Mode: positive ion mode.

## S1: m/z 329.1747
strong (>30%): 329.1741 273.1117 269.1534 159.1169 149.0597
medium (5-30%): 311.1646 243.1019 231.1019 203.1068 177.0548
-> Ion formula C20H25O4+; adduct and structure open. Estimated probability 1.00. Retention 461 s.
Peak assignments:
  m/z 329.1741 C20H25O4+ (precursor)
  m/z 311.1646 C20H23O3+ (H2O lost)
  m/z 269.1534 C18H21O2+ (C2H4O2 lost)
  m/z 243.1019 C15H15O3+ (C5H10O lost)
  m/z 231.1019 C14H15O3+ (C6H10O lost)
  m/z 203.1068 C13H15O2+ (C7H10O2 lost)
  m/z 177.0548 C10H9O3+ (C10H16O lost)
  m/z 159.1169 C12H15+ (C8H10O4 lost)
  m/z 149.0597 C9H9O2+ (C11H16O2 lost)

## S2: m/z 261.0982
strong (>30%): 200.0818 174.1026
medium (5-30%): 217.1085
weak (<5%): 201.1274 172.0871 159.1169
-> C12H13N4O3+; most likely C12H12N4O3 as [M+H]+. No structure assigned. Estimated probability 0.78. Retention 463 s.
Peak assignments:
  m/z 217.1085 C11H13N4O+ (CO2 lost)
  m/z 200.0818 C11H10N3O+ (CH3NO2 lost)
  m/z 174.1026 C10H12N3+ (C2HNO3 lost)

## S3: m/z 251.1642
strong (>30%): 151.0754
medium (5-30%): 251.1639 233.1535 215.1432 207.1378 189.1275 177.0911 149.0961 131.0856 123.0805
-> Ion formula C15H23O3+; adduct and structure open. Estimated probability 1.00. Retention 466 s.
Peak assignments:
  m/z 251.1639 C15H23O3+ (precursor)
  m/z 233.1535 C15H21O2+ (H2O lost)
  m/z 215.1432 C15H19O+ (2 H2O lost)
  m/z 207.1378 C13H19O2+ (C2H4O lost)
  m/z 189.1275 C13H17O+ (C2H6O2 lost)
  m/z 177.0911 C11H13O2+ (C4H10O lost)
  m/z 151.0754 C9H11O2+ (C6H12O lost)
  m/z 149.0961 C10H13O+ (C5H10O2 lost)
  m/z 131.0856 C10H11+ (C5H12O3 lost)
  m/z 123.0805 C8H11O+ (C7H12O2 lost)

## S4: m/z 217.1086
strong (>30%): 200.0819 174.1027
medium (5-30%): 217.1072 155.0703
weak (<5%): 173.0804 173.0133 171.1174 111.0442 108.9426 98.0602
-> C11H13N4O+; most likely C11H12N4O as [M+H]+. No structure assigned. Estimated probability 0.95. Retention 466 s.
Peak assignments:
  m/z 217.1072 C11H13N4O+ (precursor)
  m/z 200.0819 C11H10N3O+ (NH3 lost)
  m/z 174.1027 C10H12N3+ (HNCO lost)
  m/z 98.0602 C5H8NO+ (C6H5N3 lost)

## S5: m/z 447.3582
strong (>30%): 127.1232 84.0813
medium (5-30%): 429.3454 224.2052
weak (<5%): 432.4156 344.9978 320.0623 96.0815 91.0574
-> Ion formula C27H47N2O3+; adduct and structure open. Estimated probability 0.99. Retention 469 s.
Peak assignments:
  m/z 127.1232 C7H15N2+
  m/z 84.0813 C5H10N+

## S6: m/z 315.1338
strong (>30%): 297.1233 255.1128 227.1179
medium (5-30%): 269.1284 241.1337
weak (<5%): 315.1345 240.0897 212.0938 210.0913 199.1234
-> C17H19N2O4+; most likely C17H18N2O4 as [M+H]+. No structure assigned. Estimated probability 0.97. Retention 471 s.
Peak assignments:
  m/z 315.1345 C17H19N2O4+ (precursor)
  m/z 297.1233 C17H17N2O3+ (H2O lost)
  m/z 269.1284 C16H17N2O2+ (CH2O2 lost)
  m/z 255.1128 C15H15N2O2+ (C2H4O2 lost)
  m/z 241.1337 C15H17N2O+ (C2H2O3 lost)
  m/z 227.1179 C14H15N2O+ (C3H4O3 lost)
  m/z 210.0913 C14H12NO+ (C3H7NO3 lost)

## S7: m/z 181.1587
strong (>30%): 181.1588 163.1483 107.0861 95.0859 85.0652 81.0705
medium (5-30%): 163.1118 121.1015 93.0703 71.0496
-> Ion formula C12H21O+; adduct and structure open. Estimated probability 1.00. Retention 474 s.
Peak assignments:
  m/z 181.1588 C12H21O+ (precursor)
  m/z 163.1483 C12H19+ (H2O lost)
  m/z 121.1015 C9H13+ (C3H8O lost)
  m/z 107.0861 C8H11+ (C4H10O lost)
  m/z 95.0859 C7H11+ (C5H10O lost)
  m/z 93.0703 C7H9+ (C5H12O lost)
  m/z 85.0652 C5H9O+ (C7H12 lost)
  m/z 81.0705 C6H9+ (C6H12O lost)
  m/z 71.0496 C4H7O+ (C8H14 lost)

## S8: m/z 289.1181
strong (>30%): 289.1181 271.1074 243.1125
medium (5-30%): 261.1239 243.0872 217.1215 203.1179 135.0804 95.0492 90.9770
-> C15H17N2O4+; most likely C15H16N2O4 as [M+H]+. No structure assigned. Estimated probability 0.91. Retention 484 s.
Possible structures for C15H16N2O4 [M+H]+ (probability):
  Apaziquone, Cn1c(C=CCO)c(CO)c2c1C(=O)C=C(N1CC1)C2=O (21%)
  Cc1cc2c(n1C)CCCc1c-2[nH]c(=O)c(C(=O)O)c1O (3%)
  something else (76%)
Peak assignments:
  m/z 289.1181 C15H17N2O4+ (precursor)
  m/z 271.1074 C15H15N2O3+ (H2O lost)
  m/z 261.1239 C14H17N2O3+ (CO lost)
  m/z 243.1125 C14H15N2O2+ (CH2O2 lost)
  m/z 203.1179 C12H15N2O+ (C3H2O3 lost)
  m/z 135.0804 C9H11O+ (C6H6N2O3 lost)
  m/z 95.0492 C6H7O+ (C9H10N2O3 lost)

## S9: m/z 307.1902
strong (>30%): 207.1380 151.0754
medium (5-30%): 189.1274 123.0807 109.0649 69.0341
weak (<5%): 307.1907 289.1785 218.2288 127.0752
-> Ion formula C18H27O4+; adduct and structure open. Estimated probability 0.97. Retention 487 s.
Peak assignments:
  m/z 307.1907 C18H27O4+ (precursor)
  m/z 207.1380 C13H19O2+ (C5H8O2 lost)
  m/z 189.1274 C13H17O+ (C5H10O3 lost)
  m/z 151.0754 C9H11O2+ (C9H16O2 lost)
  m/z 123.0807 C8H11O+ (C10H16O3 lost)
  m/z 109.0649 C7H9O+ (C11H18O3 lost)
  m/z 69.0341 C4H5O+

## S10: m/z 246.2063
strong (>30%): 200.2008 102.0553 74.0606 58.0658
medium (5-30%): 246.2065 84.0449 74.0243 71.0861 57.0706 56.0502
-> C13H28NO3+; most likely C13H27NO3 as [M+H]+. No structure assigned. Likely class: Carboxylic acids and derivatives. Estimated probability 0.97. Retention 487 s.
Peak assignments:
  m/z 246.2065 C13H28NO3+ (precursor)
  m/z 200.2008 C12H26NO+ (CH2O2 lost)
  m/z 102.0553 C4H8NO2+ (C9H20O lost)
  m/z 84.0449 C4H6NO+ (C9H22O2 lost)
  m/z 74.0606 C3H8NO+ (C10H20O2 lost)
  m/z 74.0243 C2H4NO2+ (C11H24O lost)
  m/z 71.0861 C5H11+ (C8H17NO3 lost)
  m/z 58.0658 C3H8N+ (C10H20O3 lost)
  m/z 57.0706 C4H9+ (C9H19NO3 lost)
  m/z 56.0502 C3H6N+ (C10H22O3 lost)

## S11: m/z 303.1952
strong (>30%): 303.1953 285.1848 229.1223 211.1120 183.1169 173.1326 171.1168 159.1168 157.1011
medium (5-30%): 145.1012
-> Ion formula C19H27O3+; adduct and structure open. Estimated probability 1.00. Retention 490 s.
Peak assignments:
  m/z 303.1953 C19H27O3+ (precursor)
  m/z 285.1848 C19H25O2+ (H2O lost)
  m/z 229.1223 C15H17O2+ (C4H10O lost)
  m/z 183.1169 C14H15+ (C5H12O3 lost)
  m/z 173.1326 C13H17+ (C6H10O3 lost)
  m/z 171.1168 C13H15+ (C6H12O3 lost)
  m/z 159.1168 C12H15+ (C7H12O3 lost)
  m/z 157.1011 C12H13+ (C7H14O3 lost)
  m/z 145.1012 C11H13+ (C8H14O3 lost)

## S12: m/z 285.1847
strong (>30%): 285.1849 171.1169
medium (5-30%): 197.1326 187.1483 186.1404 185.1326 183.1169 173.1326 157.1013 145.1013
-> Ion formula C19H25O2+; adduct and structure open. Estimated probability 0.99. Possibly an in-source product of S11. Retention 491 s.
Peak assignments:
  m/z 285.1849 C19H25O2+ (precursor)
  m/z 197.1326 C15H17+ (C4H8O2 lost)
  m/z 187.1483 C14H19+ (C5H6O2 lost)
  m/z 186.1404 C14H18+•
  m/z 185.1326 C14H17+ (C5H8O2 lost)
  m/z 183.1169 C14H15+ (C5H10O2 lost)
  m/z 173.1326 C13H17+ (C6H8O2 lost)
  m/z 171.1169 C13H15+ (C6H10O2 lost)
  m/z 157.1013 C12H13+ (C7H12O2 lost)
  m/z 145.1013 C11H13+ (C8H12O2 lost)

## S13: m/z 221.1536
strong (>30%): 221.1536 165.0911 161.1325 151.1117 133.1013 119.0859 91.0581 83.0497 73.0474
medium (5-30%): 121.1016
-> Ion formula C14H21O2+; adduct and structure open. Estimated probability 1.00. Retention 495 s.
Peak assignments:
  m/z 221.1536 C14H21O2+ (precursor)
  m/z 165.0911 C10H13O2+ (C4H8 lost)
  m/z 161.1325 C12H17+ (C2H4O2 lost)
  m/z 151.1117 C10H15O+ (C4H6O lost)
  m/z 133.1013 C10H13+ (C4H8O2 lost)
  m/z 121.1016 C9H13+ (C5H8O2 lost)
  m/z 119.0859 C9H11+ (C5H10O2 lost)
  m/z 83.0497 C5H7O+ (C9H14O lost)

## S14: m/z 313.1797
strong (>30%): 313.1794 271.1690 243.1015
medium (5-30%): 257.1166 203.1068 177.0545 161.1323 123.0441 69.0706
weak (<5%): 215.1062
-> Ion formula C20H25O3+; adduct and structure open. Estimated probability 1.00. Retention 503 s.
Peak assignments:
  m/z 313.1794 C20H25O3+ (precursor)
  m/z 271.1690 C18H23O2+ (C2H2O lost)
  m/z 243.1015 C15H15O3+ (C5H10 lost)
  m/z 203.1068 C13H15O2+ (C7H10O lost)
  m/z 177.0545 C10H9O3+ (C10H16 lost)
  m/z 161.1323 C12H17+ (C8H8O3 lost)
  m/z 123.0441 C7H7O2+ (C13H18O lost)
  m/z 69.0706 C5H9+

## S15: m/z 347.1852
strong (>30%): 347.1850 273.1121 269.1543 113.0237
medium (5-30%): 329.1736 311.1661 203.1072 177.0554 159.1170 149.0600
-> Ion formula C20H27O5+; adduct and structure open. Estimated probability 1.00. Retention 503 s.
Peak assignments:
  m/z 347.1850 C20H27O5+ (precursor)
  m/z 273.1121 C16H17O4+ (C4H10O lost)
  m/z 269.1543 C18H21O2+ (C2H6O3 lost)
  m/z 203.1072 C13H15O2+ (C7H12O3 lost)
  m/z 177.0554 C10H9O3+ (C10H18O2 lost)
  m/z 159.1170 C12H15+ (C8H12O5 lost)
  m/z 149.0600 C9H9O2+ (C11H18O3 lost)
  m/z 113.0237 C5H5O3+

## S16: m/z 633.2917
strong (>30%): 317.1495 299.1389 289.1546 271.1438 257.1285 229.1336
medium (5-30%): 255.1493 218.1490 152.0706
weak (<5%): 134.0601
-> Ion formula C34H41N4O8+; adduct and structure open. This ion alone may not settle the call. Estimated probability 0.93. Retention 507 s.
Peak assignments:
  m/z 317.1495 C17H21N2O4+
  m/z 299.1389 C17H19N2O3+
  m/z 289.1546 C16H21N2O3+
  m/z 271.1438 C16H19N2O2+
  m/z 257.1285 C15H17N2O2+
  m/z 255.1493 C16H19N2O+
  m/z 229.1336 C14H17N2O+
  m/z 152.0706 C8H10NO2+
  m/z 134.0601 C8H8NO+

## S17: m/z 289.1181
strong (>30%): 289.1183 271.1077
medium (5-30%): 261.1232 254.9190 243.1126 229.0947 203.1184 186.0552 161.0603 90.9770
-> C15H17N2O4+; most likely C15H16N2O4 as [M+H]+. No structure assigned. Estimated probability 0.92. Retention 528 s.
Possible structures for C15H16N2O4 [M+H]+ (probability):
  Apaziquone, Cn1c(C=CCO)c(CO)c2c1C(=O)C=C(N1CC1)C2=O (21%)
  Cc1cc2c(n1C)CCCc1c-2[nH]c(=O)c(C(=O)O)c1O (3%)
  something else (76%)
Peak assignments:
  m/z 289.1183 C15H17N2O4+ (precursor)
  m/z 271.1077 C15H15N2O3+ (H2O lost)
  m/z 261.1232 C14H17N2O3+ (CO lost)
  m/z 243.1126 C14H15N2O2+ (CH2O2 lost)
  m/z 203.1184 C12H15N2O+ (C3H2O3 lost)
  m/z 186.0552 C11H8NO2+ (C4H9NO2 lost)
  m/z 161.0603 C10H9O2+ (C5H8N2O2 lost)

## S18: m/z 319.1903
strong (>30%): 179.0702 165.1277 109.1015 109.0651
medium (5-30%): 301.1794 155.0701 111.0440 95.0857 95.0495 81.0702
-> Ion formula C19H27O4+; adduct and structure open. Estimated probability 0.99. Retention 531 s.
Peak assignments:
  m/z 179.0702 C10H11O3+ (C9H16O lost)
  m/z 165.1277 C11H17O+ (C8H10O3 lost)
  m/z 155.0701 C8H11O3+ (C11H16O lost)
  m/z 111.0440 C6H7O2+
  m/z 109.1015 C8H13+
  m/z 109.0651 C7H9O+
  m/z 95.0857 C7H11+
  m/z 95.0495 C6H7O+
  m/z 81.0702 C6H9+

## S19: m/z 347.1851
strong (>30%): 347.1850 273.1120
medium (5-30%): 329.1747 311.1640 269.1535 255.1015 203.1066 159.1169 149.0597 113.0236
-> Ion formula C20H27O5+; adduct and structure open. Estimated probability 1.00. Retention 531 s.
Peak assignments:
  m/z 347.1850 C20H27O5+ (precursor)
  m/z 329.1747 C20H25O4+ (H2O lost)
  m/z 311.1640 C20H23O3+ (2 H2O lost)
  m/z 273.1120 C16H17O4+ (C4H10O lost)
  m/z 269.1535 C18H21O2+ (C2H6O3 lost)
  m/z 203.1066 C13H15O2+ (C7H12O3 lost)
  m/z 159.1169 C12H15+ (C8H12O5 lost)
  m/z 149.0597 C9H9O2+ (C11H18O3 lost)
  m/z 113.0236 C5H5O3+

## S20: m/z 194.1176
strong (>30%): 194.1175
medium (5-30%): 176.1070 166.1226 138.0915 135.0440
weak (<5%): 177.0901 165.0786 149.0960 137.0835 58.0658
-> C11H16NO2+; most likely C11H15NO2 as [M+H]+. No structure assigned. Estimated probability 0.91. Retention 532 s.
Peak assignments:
  m/z 194.1175 C11H16NO2+ (precursor)
  m/z 176.1070 C11H14NO+ (H2O lost)
  m/z 166.1226 C10H16NO+ (CO lost)
  m/z 165.0786 C9H11NO2+•
  m/z 149.0960 C10H13O+ (CH3NO lost)
  m/z 138.0915 C8H12NO+ (C3H4O lost)
  m/z 137.0835 C8H11NO+•
  m/z 135.0440 C8H7O2+ (C3H9N lost)
  m/z 58.0658 C3H8N+ (C8H8O2 lost)

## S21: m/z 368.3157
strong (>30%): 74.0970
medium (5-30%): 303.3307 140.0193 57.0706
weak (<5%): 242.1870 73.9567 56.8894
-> Ion formula C22H42NO3+; adduct and structure open. Estimated probability 0.94. Retention 536 s.
Peak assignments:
  m/z 74.0970 C4H12N+
  m/z 57.0706 C4H9+

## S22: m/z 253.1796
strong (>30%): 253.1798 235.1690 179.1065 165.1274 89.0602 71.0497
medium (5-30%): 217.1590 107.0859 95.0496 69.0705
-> C15H25O3+; most likely C15H24O3 as [M+H]+. No structure assigned. Estimated probability 0.89. Retention 545 s.
Peak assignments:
  m/z 253.1798 C15H25O3+ (precursor)
  m/z 235.1690 C15H23O2+ (H2O lost)
  m/z 217.1590 C15H21O+ (2 H2O lost)
  m/z 179.1065 C11H15O2+ (C4H10O lost)
  m/z 165.1274 C11H17O+ (C4H8O2 lost)
  m/z 107.0859 C8H11+ (C7H14O3 lost)
  m/z 95.0496 C6H7O+ (C9H18O2 lost)
  m/z 71.0497 C4H7O+ (C11H18O2 lost)
  m/z 69.0705 C5H9+ (C10H16O3 lost)

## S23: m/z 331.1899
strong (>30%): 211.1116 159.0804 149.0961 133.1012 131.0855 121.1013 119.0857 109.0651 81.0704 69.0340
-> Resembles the [M+H]+ spectrum of 9-hydroxy-1,4a-dimethyl-7-propan-2-yl-2,3,4,9,10,10a-hexahydrophenanthrene-1-carboxylic acid (CC(C)c1ccc2c(c1)C(O)CC1C(C)(C(=O)O)CCCC21C, m/z 317.2111); the precursor differs by +O -H2. Likely C20H26O4, observed as [M+H]+. The scaffold is a hypothesis. Retention 545 s.
Peak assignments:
  m/z 211.1116 C15H15O+ (C5H12O3 lost)
  m/z 159.0804 C11H11O+ (C9H16O3 lost)
  m/z 149.0961 C10H13O+ (C10H14O3 lost)
  m/z 133.1012 C10H13+ (C10H14O4 lost)
  m/z 131.0855 C10H11+
  m/z 121.1013 C9H13+
  m/z 119.0857 C9H11+
  m/z 109.0651 C7H9O+
  m/z 81.0704 C6H9+
  m/z 69.0340 C4H5O+

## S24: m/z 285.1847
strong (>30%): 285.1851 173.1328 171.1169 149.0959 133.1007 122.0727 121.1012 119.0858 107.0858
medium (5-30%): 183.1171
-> Ion formula C19H25O2+; adduct and structure open. Estimated probability 1.00. Retention 549 s.
Peak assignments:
  m/z 285.1851 C19H25O2+ (precursor)
  m/z 183.1171 C14H15+ (C5H10O2 lost)
  m/z 173.1328 C13H17+ (C6H8O2 lost)
  m/z 171.1169 C13H15+ (C6H10O2 lost)
  m/z 149.0959 C10H13O+ (C9H12O lost)
  m/z 133.1007 C10H13+ (C9H12O2 lost)
  m/z 122.0727 C8H10O+•
  m/z 121.1012 C9H13+ (C10H12O2 lost)
  m/z 119.0858 C9H11+ (C10H14O2 lost)
  m/z 107.0858 C8H11+ (C11H14O2 lost)

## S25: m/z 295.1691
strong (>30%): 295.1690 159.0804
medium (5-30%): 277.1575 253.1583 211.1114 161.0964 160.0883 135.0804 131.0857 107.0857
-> Ion formula C20H23O2+; adduct and structure open. Estimated probability 1.00. Retention 550 s.
Peak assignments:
  m/z 295.1690 C20H23O2+ (precursor)
  m/z 211.1114 C15H15O+ (C5H8O lost)
  m/z 161.0964 C11H13O+ (C9H10O lost)
  m/z 160.0883 C11H12O+•
  m/z 159.0804 C11H11O+ (C9H12O lost)
  m/z 135.0804 C9H11O+ (C11H12O lost)
  m/z 131.0857 C10H11+ (C10H12O2 lost)
  m/z 107.0857 C8H11+ (C12H12O2 lost)

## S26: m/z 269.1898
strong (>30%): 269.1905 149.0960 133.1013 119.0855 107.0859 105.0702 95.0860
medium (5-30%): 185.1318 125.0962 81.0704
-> Ion formula C19H25O+; adduct and structure open. Estimated probability 0.99. Retention 550 s.
Peak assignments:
  m/z 269.1905 C19H25O+ (precursor)
  m/z 149.0960 C10H13O+ (C9H12 lost)
  m/z 133.1013 C10H13+ (C9H12O lost)
  m/z 125.0962 C8H13O+ (C11H12 lost)
  m/z 119.0855 C9H11+ (C10H14O lost)
  m/z 107.0859 C8H11+ (C11H14O lost)
  m/z 105.0702 C8H9+ (C11H16O lost)
  m/z 95.0860 C7H11+ (C12H14O lost)
  m/z 81.0704 C6H9+ (C13H16O lost)

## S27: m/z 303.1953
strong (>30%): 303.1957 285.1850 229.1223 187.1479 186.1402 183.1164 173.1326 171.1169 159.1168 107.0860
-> Ion formula C19H27O3+; adduct and structure open. Estimated probability 1.00. Retention 550 s.
Peak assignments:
  m/z 303.1957 C19H27O3+ (precursor)
  m/z 285.1850 C19H25O2+ (H2O lost)
  m/z 229.1223 C15H17O2+ (C4H10O lost)
  m/z 187.1479 C14H19+ (C5H8O3 lost)
  m/z 186.1402 C14H18+•
  m/z 183.1164 C14H15+ (C5H12O3 lost)
  m/z 173.1326 C13H17+ (C6H10O3 lost)
  m/z 171.1169 C13H15+ (C6H12O3 lost)
  m/z 159.1168 C12H15+ (C7H12O3 lost)
  m/z 107.0860 C8H11+ (C11H16O3 lost)

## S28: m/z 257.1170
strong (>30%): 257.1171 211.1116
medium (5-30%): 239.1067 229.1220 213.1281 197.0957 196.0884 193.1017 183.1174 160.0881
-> Ion formula C16H17O3+; adduct and structure open. Estimated probability 1.00. Retention 550 s.
Peak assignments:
  m/z 257.1171 C16H17O3+ (precursor)
  m/z 239.1067 C16H15O2+ (H2O lost)
  m/z 229.1220 C15H17O2+ (CO lost)
  m/z 213.1281 C15H17O+ (CO2 lost)
  m/z 211.1116 C15H15O+ (CH2O2 lost)
  m/z 197.0957 C14H13O+ (C2H4O2 lost)
  m/z 196.0884 C14H12O+•
  m/z 193.1017 C15H13+ (CH2O2 + H2O lost)
  m/z 183.1174 C14H15+ (C2H2O3 lost)

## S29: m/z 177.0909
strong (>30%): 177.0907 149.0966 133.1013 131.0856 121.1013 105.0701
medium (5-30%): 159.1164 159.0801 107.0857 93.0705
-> Ion formula C11H13O2+; adduct and structure open. Estimated probability 1.00. Retention 552 s.
Peak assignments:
  m/z 177.0907 C11H13O2+ (precursor)
  m/z 159.0801 C11H11O+ (H2O lost)
  m/z 149.0966 C10H13O+ (CO lost)
  m/z 133.1013 C10H13+ (CO2 lost)
  m/z 131.0856 C10H11+ (CH2O2 lost)
  m/z 121.1013 C9H13+ (C2O2 lost)
  m/z 107.0857 C8H11+ (C3H2O2 lost)
  m/z 105.0701 C8H9+ (C3H4O2 lost)
  m/z 93.0705 C7H9+ (C4H4O2 lost)

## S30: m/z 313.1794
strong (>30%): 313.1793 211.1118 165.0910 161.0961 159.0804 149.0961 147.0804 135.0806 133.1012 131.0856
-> Ion formula C20H25O3+; adduct and structure open. Estimated probability 1.00. Retention 553 s.
Peak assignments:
  m/z 313.1793 C20H25O3+ (precursor)
  m/z 211.1118 C15H15O+ (C5H10O2 lost)
  m/z 165.0910 C10H13O2+ (C10H12O lost)
  m/z 161.0961 C11H13O+ (C9H12O2 lost)
  m/z 159.0804 C11H11O+ (C9H14O2 lost)
  m/z 149.0961 C10H13O+ (C10H12O2 lost)
  m/z 147.0804 C10H11O+ (C10H14O2 lost)
  m/z 135.0806 C9H11O+ (C11H14O2 lost)
  m/z 133.1012 C10H13+ (C10H12O3 lost)
  m/z 131.0856 C10H11+ (C10H14O3 lost)

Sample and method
Organism or sample type: Synechococcus elongatus PCC 7942
MS platform: Q Exactive HF
Setting: shaking flask culture
Material: culture supernatant
Extract: solid phase extraction
Project: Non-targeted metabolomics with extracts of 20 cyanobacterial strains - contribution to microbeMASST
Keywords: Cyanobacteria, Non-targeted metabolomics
